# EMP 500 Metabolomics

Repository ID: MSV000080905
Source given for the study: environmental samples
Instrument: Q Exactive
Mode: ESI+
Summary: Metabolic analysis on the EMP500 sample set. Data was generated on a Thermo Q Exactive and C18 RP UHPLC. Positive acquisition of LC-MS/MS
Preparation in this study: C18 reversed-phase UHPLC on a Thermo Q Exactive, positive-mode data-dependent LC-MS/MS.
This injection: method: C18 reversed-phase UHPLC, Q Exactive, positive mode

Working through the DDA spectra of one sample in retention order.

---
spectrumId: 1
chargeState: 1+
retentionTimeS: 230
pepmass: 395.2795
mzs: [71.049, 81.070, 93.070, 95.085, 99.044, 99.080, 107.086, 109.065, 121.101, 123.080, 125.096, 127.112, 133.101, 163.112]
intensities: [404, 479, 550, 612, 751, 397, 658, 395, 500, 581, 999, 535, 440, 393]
ann: ["C4H7O+", "C6H9+", "C7H9+", "C7H11+", "C5H7O2+", "C6H11O+", "C8H11+", "C7H9O+", "C9H13+", "C8H11O+", "C8H13O+", "C8H15O+", "C10H13+", "C11H15O+"]
Ion formula C23H39O5+; adduct and structure open. (p = 0.98)

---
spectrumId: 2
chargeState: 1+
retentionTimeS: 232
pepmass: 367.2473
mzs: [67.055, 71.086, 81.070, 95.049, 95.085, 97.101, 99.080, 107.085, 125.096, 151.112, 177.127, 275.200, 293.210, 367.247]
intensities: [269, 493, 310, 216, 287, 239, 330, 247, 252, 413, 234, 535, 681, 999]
ann: ["C5H7+", null, "C6H9+", "C6H7O+", "C7H11+", "C7H13+", null, "C8H11+", "C8H13O+", "C10H15O+", "C12H17O+", "C18H27O2+", "C18H29O3+", "precursor"]
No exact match. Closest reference: FA 18:2;O3 ([M+H-H2O]+ 311.2217), shifted by +56.0262 (+C3H4O). (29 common, 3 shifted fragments) Ion formula C21H35O5+. The link is tentative.

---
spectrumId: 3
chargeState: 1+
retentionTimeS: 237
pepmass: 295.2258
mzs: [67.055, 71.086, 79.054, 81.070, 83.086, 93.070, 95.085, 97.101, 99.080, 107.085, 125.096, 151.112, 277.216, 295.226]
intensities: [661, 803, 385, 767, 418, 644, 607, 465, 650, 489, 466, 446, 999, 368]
ann: ["C5H7+", "C5H11+", "C6H7+", "C6H9+", "C6H11+", "C7H9+", "C7H11+", "C7H13+", "C6H11O+", "C8H11+", "C8H13O+", "C10H15O+", "C18H29O2+", "precursor"]
Ion formula C18H31O3+; adduct and structure open. (p = 1.00)

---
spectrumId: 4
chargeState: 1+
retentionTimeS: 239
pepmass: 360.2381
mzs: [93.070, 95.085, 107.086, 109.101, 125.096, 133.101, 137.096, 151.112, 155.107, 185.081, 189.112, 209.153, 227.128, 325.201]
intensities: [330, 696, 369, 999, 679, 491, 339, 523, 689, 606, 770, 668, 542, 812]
ann: ["C7H9+", "C7H11+", "C8H11+", "C8H13+", "C8H13O+", "C10H13+", "C9H13O+", "C10H15O+", "C9H15O2+", "C9H13O4+", "C9H17O4+", "C13H21O2+", "C12H19O4+", "C18H29O5+"]
Ion formula C18H34NO6+; adduct and structure open. (p = 1.00)

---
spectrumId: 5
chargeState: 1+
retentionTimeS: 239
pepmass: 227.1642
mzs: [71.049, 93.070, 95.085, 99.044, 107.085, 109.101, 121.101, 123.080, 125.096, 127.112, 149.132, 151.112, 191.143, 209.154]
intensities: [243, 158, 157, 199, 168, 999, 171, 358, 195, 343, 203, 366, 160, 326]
ann: ["C4H7O+", "C7H9+", "C7H11+", "C5H7O2+", "C8H11+", "C8H13+", "C9H13+", "C8H11O+", "C8H13O+", "C8H15O+", "C11H17+", "C10H15O+", "C13H19O+", "C13H21O2+"]
Ion C13H23O3+, likely [M+H]+ of C13H22O3; structure open. (p = 0.88).
Possible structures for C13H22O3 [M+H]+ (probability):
- 6,6-dimethyl-2,5,10-undecanetrione, CC(=O)CCCC(C)(C)C(=O)CCC(C)=O (10%)
- something else (90%)

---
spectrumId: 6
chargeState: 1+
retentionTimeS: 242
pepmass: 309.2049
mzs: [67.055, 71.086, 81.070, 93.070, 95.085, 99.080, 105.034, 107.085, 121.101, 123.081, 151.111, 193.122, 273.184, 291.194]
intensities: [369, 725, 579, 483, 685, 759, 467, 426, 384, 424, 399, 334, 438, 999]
ann: ["C5H7+", "C5H11+", "C6H9+", "C7H9+", "C7H11+", "C6H11O+", "C7H5O+", "C8H11+", "C9H13+", "C8H11O+", "C10H15O+", "C12H17O2+", "C18H25O2+", "C18H27O3+"]
Ion formula C18H29O4+; adduct and structure open. (p = 1.00)

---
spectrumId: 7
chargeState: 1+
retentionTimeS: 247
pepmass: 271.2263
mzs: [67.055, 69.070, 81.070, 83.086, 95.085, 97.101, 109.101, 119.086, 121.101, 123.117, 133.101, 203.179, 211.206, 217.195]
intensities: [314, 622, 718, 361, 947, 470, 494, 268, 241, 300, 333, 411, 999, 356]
ann: ["C5H7+", "C5H9+", "C6H9+", "C6H11+", "C7H11+", "C7H13+", "C8H13+", "C9H11+", "C9H13+", "C9H15+", "C10H13+", null, null, "C16H25+"]
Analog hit: FA 18:2;O | [M+H]+ | delta -26.0157 | -C2H2. (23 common, 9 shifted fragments) Likely C16H30O3, observed as [M+H]+. Treat the relationship as a lead only.

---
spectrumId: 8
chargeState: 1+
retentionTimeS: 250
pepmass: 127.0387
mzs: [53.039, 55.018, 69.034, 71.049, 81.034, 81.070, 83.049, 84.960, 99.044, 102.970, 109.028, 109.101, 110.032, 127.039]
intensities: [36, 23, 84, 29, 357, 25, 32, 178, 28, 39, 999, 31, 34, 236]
ann: ["C4H5+", null, "C4H5O+", "C4H7O+", "C5H5O+", null, "C5H7O+", null, "C5H7O2+", null, "C6H5O2+", null, null, "precursor"]
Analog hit: 3,4-dihydroxyphenylglycol | OCC(O)c1ccc(O)c(O)c1 | [M+H-H2O]+ | delta -26.0157 | -C2H2. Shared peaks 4, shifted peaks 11. Ion formula C6H7O3+. Treat the relationship as a lead only.

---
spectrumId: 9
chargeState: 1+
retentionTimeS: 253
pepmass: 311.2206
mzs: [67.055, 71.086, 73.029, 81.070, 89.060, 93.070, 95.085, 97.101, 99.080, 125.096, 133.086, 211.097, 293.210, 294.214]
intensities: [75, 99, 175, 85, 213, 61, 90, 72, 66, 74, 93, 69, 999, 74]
ann: ["C5H7+", "C5H11+", "C3H5O2+", "C6H9+", null, "C7H9+", "C7H11+", "C7H13+", "C6H11O+", "C8H13O+", null, "C11H15O4+", "C18H29O3+", null]
Ion formula C18H31O4+; adduct and structure open. (p = 0.99)

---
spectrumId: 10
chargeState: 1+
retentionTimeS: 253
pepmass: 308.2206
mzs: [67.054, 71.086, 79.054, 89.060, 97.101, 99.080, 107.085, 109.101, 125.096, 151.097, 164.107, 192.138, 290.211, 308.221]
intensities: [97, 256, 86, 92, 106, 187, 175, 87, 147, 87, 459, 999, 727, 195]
ann: ["C5H7+", "C5H11+", "C6H7+", null, "C7H13+", "C6H11O+", "C8H11+", "C8H13+", "C8H13O+", null, "C10H14NO+", "C12H18NO+", "C18H28NO2+", "precursor"]
Ion formula C18H30NO3+; adduct and structure open. (p = 0.99)

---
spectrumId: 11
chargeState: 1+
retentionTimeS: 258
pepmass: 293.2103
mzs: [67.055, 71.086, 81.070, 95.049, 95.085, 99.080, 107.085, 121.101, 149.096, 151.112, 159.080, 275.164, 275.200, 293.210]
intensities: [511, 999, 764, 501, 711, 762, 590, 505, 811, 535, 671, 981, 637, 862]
ann: ["C5H7+", "C5H11+", "C6H9+", "C6H7O+", "C7H11+", "C6H11O+", "C8H11+", "C9H13+", "C10H13O+", "C10H15O+", "C11H11O+", null, "C18H27O2+", "precursor"]
Ion formula C18H29O3+; adduct and structure open. (p = 1.00)

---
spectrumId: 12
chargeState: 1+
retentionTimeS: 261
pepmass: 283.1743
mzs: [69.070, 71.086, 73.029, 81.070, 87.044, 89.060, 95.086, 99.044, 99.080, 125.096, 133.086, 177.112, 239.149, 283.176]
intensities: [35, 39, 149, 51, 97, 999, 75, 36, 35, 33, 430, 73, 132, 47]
ann: [null, null, null, null, "C4H7O2+", "C4H9O2+", null, null, null, null, "C6H13O3+", "C8H17O4+", "C10H23O6+", "precursor"]
Tentative: Hexaethylene glycol (C12H26O7, [M+H]+), OCCOCCOCCOCCOCCOCCO, or a close isomer.

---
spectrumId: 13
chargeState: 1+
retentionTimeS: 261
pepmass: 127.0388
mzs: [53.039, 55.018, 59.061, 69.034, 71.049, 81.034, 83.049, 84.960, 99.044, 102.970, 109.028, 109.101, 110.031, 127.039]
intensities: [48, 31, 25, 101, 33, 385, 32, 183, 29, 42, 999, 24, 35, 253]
ann: ["C4H5+", null, null, "C4H5O+", null, "C5H5O+", null, null, null, null, "C6H5O2+", null, null, "precursor"]
Ion formula C6H7O3+; adduct and structure open. (p = 1.00)

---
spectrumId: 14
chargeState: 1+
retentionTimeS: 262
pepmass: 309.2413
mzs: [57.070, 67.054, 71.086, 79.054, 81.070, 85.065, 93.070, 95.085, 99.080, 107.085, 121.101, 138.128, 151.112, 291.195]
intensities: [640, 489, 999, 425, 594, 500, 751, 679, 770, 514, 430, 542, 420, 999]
ann: ["C4H9+", "C5H7+", "C5H11+", "C6H7+", "C6H9+", "C5H9O+", "C7H9+", "C7H11+", "C6H11O+", "C8H11+", "C9H13+", null, "C10H15O+", null]
Ion formula C19H33O3+; adduct and structure open. (p = 0.99)

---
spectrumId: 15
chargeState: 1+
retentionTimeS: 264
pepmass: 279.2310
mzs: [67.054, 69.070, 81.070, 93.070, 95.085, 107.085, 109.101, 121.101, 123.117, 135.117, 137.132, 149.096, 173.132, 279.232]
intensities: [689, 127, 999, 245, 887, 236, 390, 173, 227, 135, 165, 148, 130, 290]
ann: ["C5H7+", "C5H9+", "C6H9+", "C7H9+", "C7H11+", "C8H11+", "C8H13+", "C9H13+", "C9H15+", "C10H15+", "C10H17+", "C10H13O+", null, "precursor"]
Ion formula C18H31O2+; adduct and structure open. (p = 1.00)

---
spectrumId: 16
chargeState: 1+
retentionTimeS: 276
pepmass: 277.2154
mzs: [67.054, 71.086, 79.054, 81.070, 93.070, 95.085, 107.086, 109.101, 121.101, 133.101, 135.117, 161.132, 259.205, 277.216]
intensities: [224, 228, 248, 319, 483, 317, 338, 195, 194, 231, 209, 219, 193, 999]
ann: ["C5H7+", "C5H11+", "C6H7+", "C6H9+", "C7H9+", "C7H11+", "C8H11+", "C8H13+", "C9H13+", "C10H13+", "C10H15+", "C12H17+", "C18H27O+", "precursor"]
Ion formula C18H29O2+; adduct and structure open. May be an in-source fragment. (p = 1.00)

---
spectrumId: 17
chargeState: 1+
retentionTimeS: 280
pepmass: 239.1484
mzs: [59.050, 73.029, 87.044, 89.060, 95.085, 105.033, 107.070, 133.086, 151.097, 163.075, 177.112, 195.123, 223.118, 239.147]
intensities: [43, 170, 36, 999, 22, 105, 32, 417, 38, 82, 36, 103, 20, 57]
ann: ["C3H7O+", "C3H5O2+", null, "C4H9O2+", null, "C7H5O+", null, "C6H13O3+", null, null, null, "C8H19O5+", null, "precursor"]
Ion formula C10H23O6+; adduct and structure open. Likely class: Organooxygen compounds. May be an in-source fragment. (p = 1.00)

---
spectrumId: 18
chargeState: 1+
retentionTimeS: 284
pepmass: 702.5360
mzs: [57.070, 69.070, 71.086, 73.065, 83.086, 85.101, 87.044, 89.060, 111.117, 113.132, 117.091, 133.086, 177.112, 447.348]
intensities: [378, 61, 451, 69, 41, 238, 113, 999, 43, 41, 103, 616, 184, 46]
ann: ["C4H9+", "C5H9+", "C5H11+", "C4H9O+", "C6H11+", "C6H13+", "C4H7O2+", "C4H9O2+", "C8H15+", "C8H17+", "C6H13O2+", "C6H13O3+", "C8H17O4+", null]
Ion C35H76NO12+, likely [M+NH4]+ of C35H72O12; structure open. Likely class: Organooxygen compounds. (p = 0.96).
Possible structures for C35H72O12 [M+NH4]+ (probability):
- CCCCCCCCCCCCCOCCOCCOCCOCCOCCOCCOCCOCCOCCOCCOCCO (30%)
- CC(C)CCCCCCCCCCOCCOCCOCCOCCOCCOCCOCCOCCOCCOCCOCCO (8%)
- something else (62%)

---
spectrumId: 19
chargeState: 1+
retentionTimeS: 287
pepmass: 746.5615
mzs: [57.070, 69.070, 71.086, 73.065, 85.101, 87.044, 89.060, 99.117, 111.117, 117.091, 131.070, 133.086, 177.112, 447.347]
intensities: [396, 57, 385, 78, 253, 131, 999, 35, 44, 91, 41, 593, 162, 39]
ann: ["C4H9+", "C5H9+", "C5H11+", "C4H9O+", "C6H13+", "C4H7O2+", "C4H9O2+", null, "C8H15+", "C6H13O2+", "C6H11O3+", "C6H13O3+", "C8H17O4+", null]
Ion C37H80NO13+, likely [M+NH4]+ of C37H76O13; structure open. (p = 0.98).
Possible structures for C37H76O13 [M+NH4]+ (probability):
- CCCCCCCCCCCCCOCCOCCOCCOCCOCCOCCOCCOCCOCCOCCOCCOCCO (30%)
- CC(C)CCCCCCCCCCOCCOCCOCCOCCOCCOCCOCCOCCOCCOCCOCCOCCO (6%)
- something else (64%)

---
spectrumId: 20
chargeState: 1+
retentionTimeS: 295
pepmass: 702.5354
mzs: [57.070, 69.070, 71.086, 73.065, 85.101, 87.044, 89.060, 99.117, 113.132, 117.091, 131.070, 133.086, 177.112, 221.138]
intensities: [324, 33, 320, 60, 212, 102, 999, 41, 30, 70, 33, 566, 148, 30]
ann: ["C4H9+", null, "C5H11+", "C4H9O+", "C6H13+", "C4H7O2+", "C4H9O2+", "C7H15+", null, "C6H13O2+", null, "C6H13O3+", "C8H17O4+", null]
Ion C35H76NO12+, likely [M+NH4]+ of C35H72O12; structure open. (p = 0.96).
Possible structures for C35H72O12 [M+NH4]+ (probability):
- CCCCCCCCCCCCCOCCOCCOCCOCCOCCOCCOCCOCCOCCOCCOCCO (30%)
- CC(C)CCCCCCCCCCOCCOCCOCCOCCOCCOCCOCCOCCOCCOCCOCCO (8%)
- something else (62%)
